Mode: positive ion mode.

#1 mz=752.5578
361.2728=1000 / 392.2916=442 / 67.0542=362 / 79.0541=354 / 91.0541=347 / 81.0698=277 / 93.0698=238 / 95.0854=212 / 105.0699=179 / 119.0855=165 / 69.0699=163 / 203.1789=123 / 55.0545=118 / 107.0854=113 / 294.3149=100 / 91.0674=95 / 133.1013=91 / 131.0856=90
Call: C43H78NO7P, [M+H]+: PE O-38:5 or an isomer (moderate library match). Compound class: ether phosphatidylethanolamine. RT 9.0 min.
Annotated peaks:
- m/z 392.2916 C20H43NO4P+
- m/z 361.2728 C23H37O3+
- m/z 294.3149 C20H40N+
- m/z 203.1789 C15H23+
- m/z 133.1013 C10H13+
- m/z 131.0856 C10H11+
- m/z 119.0855 C9H11+
- m/z 107.0854 C8H11+
- m/z 105.0699 C8H9+
- m/z 95.0854 C7H11+
- m/z 93.0698 C7H9+
- m/z 91.0541 C7H7+

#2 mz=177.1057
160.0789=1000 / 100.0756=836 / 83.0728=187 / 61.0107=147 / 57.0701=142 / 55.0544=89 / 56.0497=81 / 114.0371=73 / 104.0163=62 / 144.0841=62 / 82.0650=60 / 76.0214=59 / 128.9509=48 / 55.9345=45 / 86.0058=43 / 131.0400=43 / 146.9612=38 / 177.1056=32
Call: Ion formula probably C7H17N2OS+. (p = 0.65). RT 4.0 min.
Annotated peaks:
- m/z 177.1056 precursor
- m/z 160.0789 C7H14NOS+ (NH3 lost)
- m/z 114.0371 C5H8NS+ (C2H9NO lost)
- m/z 104.0163 C3H6NOS+ (C4H11N lost)
- m/z 100.0756 C5H10NO+ (C2H7NS lost)
- m/z 86.0058 C3H4NS+ (C4H13NO lost)
- m/z 82.0650 C5H8N+ (C2H9NOS lost)
- m/z 76.0214 C2H6NS+
- m/z 61.0107 C2H5S+
- m/z 57.0701 C4H9+
- m/z 56.0497 C3H6N+
- m/z 55.0544 C4H7+

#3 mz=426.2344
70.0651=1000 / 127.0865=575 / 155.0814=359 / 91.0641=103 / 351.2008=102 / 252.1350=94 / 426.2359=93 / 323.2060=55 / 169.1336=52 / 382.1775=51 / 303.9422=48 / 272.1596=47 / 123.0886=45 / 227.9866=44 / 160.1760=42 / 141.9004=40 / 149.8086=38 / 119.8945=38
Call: C19H32N5O6+; most likely C19H31N5O6 as [M+H]+. No structure assigned. Class: Polypeptides. (p = 0.95). RT 3.2 min.
Annotated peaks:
- m/z 426.2359 precursor
- m/z 272.1596 C12H22N3O4+
- m/z 169.1336 C9H17N2O+
- m/z 155.0814 C7H11N2O2+
- m/z 127.0865 C6H11N2O+
- m/z 70.0651 C4H8N+
Possible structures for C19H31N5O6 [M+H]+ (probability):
- CC(C)C(NC(=O)C1CCCN1C(=O)C1CCCN1C(=O)CN)C(=O)NCC(=O)O (in silico), p=17%
- CC(C)C(NC(=O)C1CCCN1C(=O)CNC(=O)C1CCCN1C(=O)CN)C(=O)O (in silico), p=7%
- something else, p=76%

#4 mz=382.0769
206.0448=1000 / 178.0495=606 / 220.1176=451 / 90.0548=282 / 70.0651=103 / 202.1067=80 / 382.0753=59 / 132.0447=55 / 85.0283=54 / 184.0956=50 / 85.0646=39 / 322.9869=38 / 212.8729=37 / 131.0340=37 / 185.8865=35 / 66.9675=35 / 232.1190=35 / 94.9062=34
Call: C16H16NO10+; most likely C16H15NO10 as [M+H]+. No structure assigned. (p = 0.92). RT 3.0 min.
Annotated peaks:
- m/z 382.0753 precursor
- m/z 206.0448 C10H8NO4+
- m/z 178.0495 C9H8NO3+
- m/z 132.0447 C8H6NO+
- m/z 90.0548 C3H8NO2+
- m/z 85.0283 C4H5O2+
- m/z 70.0651 C4H8N+

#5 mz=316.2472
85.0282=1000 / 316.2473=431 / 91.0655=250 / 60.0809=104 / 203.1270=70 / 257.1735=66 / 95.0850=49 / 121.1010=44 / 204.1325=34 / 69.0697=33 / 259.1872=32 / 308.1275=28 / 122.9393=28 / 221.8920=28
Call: Level 3: CAR 10:0 | C17H33NO4 | [M+H]+. RT 5.7 min.
Annotated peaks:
- m/z 316.2473 precursor
- m/z 257.1735 C14H25O4+ (C3H9N lost)
- m/z 203.1270 C10H19O4+
- m/z 121.1010 C9H13+
- m/z 95.0850 C7H11+
- m/z 85.0282 C4H5O2+
- m/z 60.0809 C3H10N+

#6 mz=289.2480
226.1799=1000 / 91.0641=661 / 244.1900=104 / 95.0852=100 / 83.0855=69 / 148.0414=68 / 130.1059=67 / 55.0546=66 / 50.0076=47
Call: The ion is C15H33N2O3+. (p = 0.93). RT 5.5 min.
Annotated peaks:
- m/z 244.1900 C13H26NO3+ (C2H7N lost)
- m/z 226.1799 C13H24NO2+ (C2H9NO lost)
- m/z 95.0852 C7H11+
- m/z 83.0855 C6H11+
- m/z 55.0546 C4H7+
Possible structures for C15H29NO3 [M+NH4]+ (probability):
- N-Dodecanoyl-N-methylglycine, CCCCCCCCCCCC(=O)N(C)CC(=O)O, p=12%
- 7-(octanoylamino)heptanoic acid, CCCCCCCC(=O)NCCCCCCC(=O)O, p=3%
- something else, p=85%

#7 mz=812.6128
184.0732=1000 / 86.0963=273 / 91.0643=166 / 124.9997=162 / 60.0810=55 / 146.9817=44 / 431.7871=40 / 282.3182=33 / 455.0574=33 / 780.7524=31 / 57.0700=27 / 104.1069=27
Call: [M+H]+ of PC 38:3, C46H86NO8P. (p = 0.96). RT 9.0 min.
Annotated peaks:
- m/z 184.0732 C5H15NO4P+
- m/z 124.9997 C2H6O4P+
- m/z 86.0963 C5H12N+
- m/z 60.0810 C3H10N+

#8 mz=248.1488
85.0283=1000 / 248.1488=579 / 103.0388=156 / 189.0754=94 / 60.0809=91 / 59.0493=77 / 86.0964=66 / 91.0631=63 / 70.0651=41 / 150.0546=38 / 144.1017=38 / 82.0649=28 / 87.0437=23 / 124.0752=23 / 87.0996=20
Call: Lipid CAR 4:0;O (C11H21NO5, [M+H]+), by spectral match. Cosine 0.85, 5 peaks. RT 1.0 min.
Annotated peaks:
- m/z 248.1488 precursor
- m/z 189.0754 C8H13O5+ (C3H9N lost)
- m/z 144.1017 C7H14NO2+
- m/z 103.0388 C4H7O3+
- m/z 85.0283 C4H5O2+
- m/z 60.0809 C3H10N+

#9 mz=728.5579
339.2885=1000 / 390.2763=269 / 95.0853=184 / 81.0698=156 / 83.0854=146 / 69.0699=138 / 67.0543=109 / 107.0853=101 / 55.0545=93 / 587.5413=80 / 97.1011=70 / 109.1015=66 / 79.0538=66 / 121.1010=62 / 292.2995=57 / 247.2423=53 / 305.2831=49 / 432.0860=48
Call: C41H79NO7P+; most likely C41H78NO7P as [M+H]+. No structure assigned. Class: Glycerophospholipids. (p = 0.97). RT 9.5 min.
Annotated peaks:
- m/z 390.2763 C20H41NO4P+
- m/z 339.2885 C21H39O3+
- m/z 305.2831 C21H37O+
- m/z 292.2995 C20H38N+
- m/z 247.2423 C18H31+
- m/z 121.1010 C9H13+
- m/z 109.1015 C8H13+
- m/z 107.0853 C8H11+
- m/z 97.1011 C7H13+
- m/z 95.0853 C7H11+
- m/z 83.0854 C6H11+
- m/z 81.0698 C6H9+
- m/z 79.0538 C6H7+
- m/z 69.0699 C5H9+
- m/z 67.0543 C5H7+
- m/z 55.0545 C4H7+

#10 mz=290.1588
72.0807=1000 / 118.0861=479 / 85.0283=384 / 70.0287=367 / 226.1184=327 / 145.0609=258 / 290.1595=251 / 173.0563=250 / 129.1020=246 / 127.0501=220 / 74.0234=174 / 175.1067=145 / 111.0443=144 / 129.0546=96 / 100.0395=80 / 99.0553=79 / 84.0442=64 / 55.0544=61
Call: C13H24NO6+; most likely C13H23NO6 as [M+H]+. No structure assigned. (p = 0.94). RT 1.3 min.
Annotated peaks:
- m/z 290.1595 precursor
- m/z 129.0546 C6H9O3+
- m/z 118.0861 C5H12NO2+
- m/z 111.0443 C6H7O2+
- m/z 100.0395 C4H6NO2+
- m/z 85.0283 C4H5O2+
- m/z 84.0442 C4H6NO+
- m/z 74.0234 C2H4NO2+
- m/z 72.0807 C4H10N+
- m/z 70.0287 C3H4NO+
- m/z 55.0544 C4H7+

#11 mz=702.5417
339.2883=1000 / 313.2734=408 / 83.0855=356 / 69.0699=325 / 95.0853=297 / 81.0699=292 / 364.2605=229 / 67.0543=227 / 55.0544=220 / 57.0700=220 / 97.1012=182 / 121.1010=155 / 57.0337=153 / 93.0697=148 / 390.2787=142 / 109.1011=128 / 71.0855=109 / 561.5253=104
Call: [M+H]+ of PE O-34:2, C39H76NO7P. (p = 0.94). RT 9.3 min.
Annotated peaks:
- m/z 561.5253 C37H69O3+
- m/z 364.2605 C18H39NO4P+
- m/z 339.2883 C21H39O3+
- m/z 313.2734 C19H37O3+
- m/z 121.1010 C9H13+
- m/z 109.1011 C8H13+
- m/z 97.1012 C7H13+
- m/z 95.0853 C7H11+
- m/z 93.0697 C7H9+
- m/z 83.0855 C6H11+
- m/z 81.0699 C6H9+
- m/z 71.0855 C5H11+
- m/z 69.0699 C5H9+
- m/z 67.0543 C5H7+
- m/z 57.0700 C4H9+
- m/z 57.0337 C3H5O+
- m/z 55.0544 C4H7+

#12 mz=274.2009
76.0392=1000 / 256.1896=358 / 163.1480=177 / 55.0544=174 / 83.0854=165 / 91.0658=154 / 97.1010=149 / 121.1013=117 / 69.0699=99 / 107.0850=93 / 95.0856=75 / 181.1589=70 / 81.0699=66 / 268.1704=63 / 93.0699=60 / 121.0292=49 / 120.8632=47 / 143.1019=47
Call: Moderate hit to 3-hydroxylauroyl glycine, CCCCCCCCCC(O)CC(=O)NCC(=O)O; C14H27NO4 as [M+H]+. The formula is firmer than the structure. The spectrum does not place double bonds or branches. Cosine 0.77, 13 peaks. RT 6.3 min.
Annotated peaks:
- m/z 256.1896 C14H26NO3+ (H2O lost)
- m/z 181.1589 C12H21O+ (C2H7NO3 lost)
- m/z 163.1480 C12H19+
- m/z 121.1013 C9H13+
- m/z 107.0850 C8H11+
- m/z 97.1010 C7H13+
- m/z 95.0856 C7H11+
- m/z 93.0699 C7H9+
- m/z 83.0854 C6H11+
- m/z 81.0699 C6H9+
- m/z 76.0392 C2H6NO2+
- m/z 69.0699 C5H9+
- m/z 55.0544 C4H7+

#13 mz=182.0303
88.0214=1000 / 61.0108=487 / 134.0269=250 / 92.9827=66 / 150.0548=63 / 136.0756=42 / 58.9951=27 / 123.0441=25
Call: C5H12NO2S2+; most likely C5H11NO2S2 as [M+H]+. No structure assigned. Class: Carboxylic acids and derivatives. (p = 0.99). RT 1.1 min.
Annotated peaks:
- m/z 134.0269 C4H8NO2S+ (CH4S lost)
- m/z 92.9827 C2H5S2+ (C3H7NO2 lost)
- m/z 88.0214 C3H6NS+ (C2H6O2S lost)
- m/z 61.0108 C2H5S+
Possible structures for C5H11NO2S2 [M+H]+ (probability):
- CSCSCC(N)C(=O)O, p=33%
- CSCNC(CS)C(=O)O (in silico), p=14%
- something else, p=53%

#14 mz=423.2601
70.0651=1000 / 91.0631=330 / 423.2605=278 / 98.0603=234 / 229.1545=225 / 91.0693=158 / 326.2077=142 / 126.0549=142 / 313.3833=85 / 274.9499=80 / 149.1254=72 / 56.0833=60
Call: C21H35N4O5+; most likely C21H34N4O5 as [M+H]+. No structure assigned. Class: Polypeptides. (p = 0.93). RT 3.9 min.
Annotated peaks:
- m/z 423.2605 precursor
- m/z 326.2077 C16H28N3O4+ (C5H7NO lost)
- m/z 229.1545 C11H21N2O3+
- m/z 126.0549 C6H8NO2+
- m/z 98.0603 C5H8NO+
- m/z 70.0651 C4H8N+
Possible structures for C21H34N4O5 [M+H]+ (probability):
- CC(C)CC(NC(=O)C1CCCN1C(=O)C1CCCN1C(=O)C1CCCN1)C(=O)O (in silico), p=9%
- CCC(C)C(NC(=O)C1CCCN1C(=O)C1CCCN1C(=O)C1CCCN1)C(=O)O (in silico), p=9%
- something else, p=82%

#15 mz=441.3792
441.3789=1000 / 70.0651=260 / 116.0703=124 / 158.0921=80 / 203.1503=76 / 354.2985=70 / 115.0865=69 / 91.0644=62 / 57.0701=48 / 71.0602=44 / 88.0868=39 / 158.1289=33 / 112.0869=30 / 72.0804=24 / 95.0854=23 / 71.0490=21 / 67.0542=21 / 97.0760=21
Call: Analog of C16:0 N-Acyl Arginine (CCCCCCCCCCCCCCCC(=O)NC(CCCN=C(N)N)C(=O)O); mass difference +28.0313, +C2H4. Ion C24H49N4O3+, neutral C24H48N4O3. The scaffold is a hypothesis. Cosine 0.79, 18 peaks. RT 7.0 min.
Annotated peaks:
- m/z 441.3789 precursor
- m/z 203.1503 C8H19N4O2+
- m/z 158.1289 C7H16N3O+
- m/z 158.0921 C6H12N3O2+
- m/z 116.0703 C5H10NO2+
- m/z 115.0865 C5H11N2O+
- m/z 112.0869 C5H10N3+
- m/z 97.0760 C5H9N2+
- m/z 95.0854 C7H11+
- m/z 88.0868 C3H10N3+
- m/z 72.0804 C4H10N+
- m/z 71.0490 C4H7O+
- m/z 70.0651 C4H8N+
- m/z 67.0542 C5H7+
- m/z 57.0701 C4H9+

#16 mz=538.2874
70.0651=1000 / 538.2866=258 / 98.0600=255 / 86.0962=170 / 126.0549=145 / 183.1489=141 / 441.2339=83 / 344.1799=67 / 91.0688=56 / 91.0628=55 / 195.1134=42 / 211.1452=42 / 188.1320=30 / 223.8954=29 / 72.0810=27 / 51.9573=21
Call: C25H40N5O8+; most likely C25H39N5O8 as [M+H]+. No structure assigned. Class: Polypeptides. (p = 0.92). RT 3.7 min.
Annotated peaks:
- m/z 538.2866 precursor
- m/z 441.2339 C20H33N4O7+ (C5H7NO lost)
- m/z 344.1799 C15H26N3O6+
- m/z 195.1134 C10H15N2O2+
- m/z 183.1489 C10H19N2O+
- m/z 126.0549 C6H8NO2+
- m/z 98.0600 C5H8NO+
- m/z 86.0962 C5H12N+
- m/z 70.0651 C4H8N+
Possible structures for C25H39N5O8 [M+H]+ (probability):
- CC(C)CC(NC(=O)C1CCCN1C(=O)C1CCCN1C(=O)C1CCCN1)C(=O)NC(CC(=O)O)C(=O)O (in silico), p=9%
- CCC(C)C(NC(=O)C1CCCN1C(=O)C1CCCN1C(=O)C1CCCN1)C(=O)NC(CC(=O)O)C(=O)O (in silico), p=3%
- something else, p=88%

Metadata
Source: Mus musculus
Mass spectrometer: Q Exactive
Study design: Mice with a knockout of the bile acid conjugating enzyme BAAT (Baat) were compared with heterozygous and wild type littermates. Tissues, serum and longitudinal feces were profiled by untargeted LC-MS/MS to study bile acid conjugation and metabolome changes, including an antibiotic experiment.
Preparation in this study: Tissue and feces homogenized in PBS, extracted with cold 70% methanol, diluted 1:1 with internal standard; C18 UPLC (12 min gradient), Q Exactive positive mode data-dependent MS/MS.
This injection: extract: 70% methanol; genotype: wild type; material: kidney
Project: BAAT knockout mouse metabolome
